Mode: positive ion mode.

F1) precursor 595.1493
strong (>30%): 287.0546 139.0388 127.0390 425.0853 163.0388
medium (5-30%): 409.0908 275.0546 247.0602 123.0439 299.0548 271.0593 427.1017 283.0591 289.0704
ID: No annotation. Eluted at 4.0 min.

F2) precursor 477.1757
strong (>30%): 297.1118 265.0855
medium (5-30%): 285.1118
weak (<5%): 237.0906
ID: Composition C24H29O10+; not identified further. (p = 0.96). Eluted at 3.9 min.
Peaks: 265.0855 = C17H13O3+; 285.1118 = C17H17O4+; 297.1118 = C18H17O4+

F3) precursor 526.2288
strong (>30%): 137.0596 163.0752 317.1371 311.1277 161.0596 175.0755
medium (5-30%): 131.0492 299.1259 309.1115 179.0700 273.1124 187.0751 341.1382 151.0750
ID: Likely formula C25H32O11 ([M+NH4]+, ion C25H36NO11+). (p = 0.99). Eluted at 4.3 min.
Peaks: 131.0492 = C9H7O+; 137.0596 = C8H9O2+; 151.0750 = C9H11O2+; 161.0596 = C10H9O2+; 163.0752 = C10H11O2+; 175.0755 = C11H11O2+; 179.0700 = C10H11O3+; 187.0751 = C12H11O2+; 273.1124 = C16H17O4+; 317.1371 = C18H21O5+
Candidates for C25H32O11 [M+NH4]+, with the chance of each: 0.07 COc1cc(C=CCO)ccc1OC(CO)C(O)c1ccc(OC2OCC(O)C(O)C2O)c(OC)c1 (in silico); 0.04 COc1cc(C(O)C(COC2OCC(O)C(O)C2O)Oc2ccc(C=CCO)cc2OC)ccc1O (in silico); 0.89 other

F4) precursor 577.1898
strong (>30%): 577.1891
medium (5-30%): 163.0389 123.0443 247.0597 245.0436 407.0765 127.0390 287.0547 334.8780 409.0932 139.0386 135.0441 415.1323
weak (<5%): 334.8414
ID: Likely formula C26H34O13 ([M+Na]+, ion C26H34NaO13+). (p = 0.90). Eluted at 4.0 min.
Peaks: 123.0443 = C7H7O2+; 127.0390 = C6H7O3+; 135.0441 = C8H7O2+; 139.0386 = C7H7O3+; 163.0389 = C9H7O3+; 247.0597 = C13H11O5+; 287.0547 = C15H11O6+; 577.1891 = C26H34NaO13+ precursor

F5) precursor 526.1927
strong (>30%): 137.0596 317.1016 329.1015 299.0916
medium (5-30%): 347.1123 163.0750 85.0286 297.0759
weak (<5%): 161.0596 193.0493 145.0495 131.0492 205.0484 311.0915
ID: Likely formula C24H28O12 ([M+NH4]+, ion C24H32NO12+). (p = 0.97). Eluted at 4.2 min.
Peaks: 85.0286 = C4H5O2+; 137.0596 = C8H9O2+; 161.0596 = C10H9O2+; 163.0750 = C10H11O2+; 193.0493 = C10H9O4+; 299.0916 = C17H15O5+; 317.1016 = C17H17O6+; 329.1015 = C18H17O6+; 347.1123 = C18H19O7+

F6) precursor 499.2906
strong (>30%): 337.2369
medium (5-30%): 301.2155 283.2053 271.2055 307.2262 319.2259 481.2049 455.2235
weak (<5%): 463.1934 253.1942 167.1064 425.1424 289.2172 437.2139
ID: Likely formula C26H42O9 ([M+H]+, ion C26H43O9+). (p = 0.94). Eluted at 4.3 min.
Peaks: 167.1064 = C10H15O2+; 253.1942 = C19H25+; 271.2055 = C19H27O+; 301.2155 = C20H29O2+; 307.2262 = C19H31O3+; 319.2259 = C20H31O3+; 337.2369 = C20H33O4+

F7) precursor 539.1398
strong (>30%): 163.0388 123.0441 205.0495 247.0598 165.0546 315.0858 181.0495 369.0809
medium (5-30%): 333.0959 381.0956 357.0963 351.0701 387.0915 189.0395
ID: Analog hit: epicatechin 8-C-beta-D-glucopyranoside | OCC1OC(c2c(O)cc(O)c3c2OC(c2ccc(O)c(O)c2)C(O)C3)C(O)C(O)C1O | [M+H]+ | delta +86.0004 | +C3H2O3. Formula C24H26O14, [M+H]+. The scaffold is a hypothesis. Eluted at 4.1 min.
Peaks: 123.0441 = C7H7O2+; 163.0388 = C9H7O3+; 165.0546 = C9H9O3+; 181.0495 = C9H9O4+; 205.0495 = C11H9O4+; 247.0598 = C13H11O5+; 315.0858 = C17H15O6+; 333.0959 = C17H17O7+; 351.0701 = C16H15O9+; 357.0963 = C19H17O7+; 369.0809 = C16H17O10+; 381.0956 = C21H17O7+; 387.0915 = C16H19O11+

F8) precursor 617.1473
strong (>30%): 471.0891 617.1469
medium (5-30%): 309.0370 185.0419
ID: [M+Na]+ of C27H30O15: Kaempferol-3-O-glucoside-7-O-rhamnoside, CC1OC(Oc2cc(O)c3c(=O)c(OC4OC(CO)C(O)C(O)C4O)c(-c4ccc(O)cc4)oc3c2)C(O)C(O)C1O, or an isomer much like it. (p = 0.95). Eluted at 4.1 min.
Peaks: 185.0419 = C6H10NaO5+; 309.0370 = C15H10NaO6+; 471.0891 = C21H20NaO11+; 617.1469 = C27H30NaO15+ precursor
Candidates for C27H30O15 [M+Na]+, with the chance of each: 0.31 Kaempferol-3-O-glucoside-7-O-rhamnoside, CC1OC(Oc2cc(O)c3c(=O)c(OC4OC(CO)C(O)C(O)C4O)c(-c4ccc(O)cc4)oc3c2)C(O)C(O)C1O; 0.11 kaempferol 3-O-rhamnoside-7-O-glucoside, CC1OC(Oc2c(-c3ccc(O)cc3)oc3cc(OC4OC(CO)C(O)C(O)C4O)cc(O)c3c2=O)C(O)C(O)C1O; 0.03 CC1OC(Oc2cc(O)cc3oc(-c4ccc(O)cc4)c(OC4OC(CO)C(O)C(O)C4O)c(=O)c23)C(O)C(O)C1O; 0.55 other

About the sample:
Species: Dryopteris
Mass spectrometer: Orbitrap Fusion
Sample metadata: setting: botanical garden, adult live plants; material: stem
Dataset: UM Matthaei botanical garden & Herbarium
Keywords: Plant peptides
Accession: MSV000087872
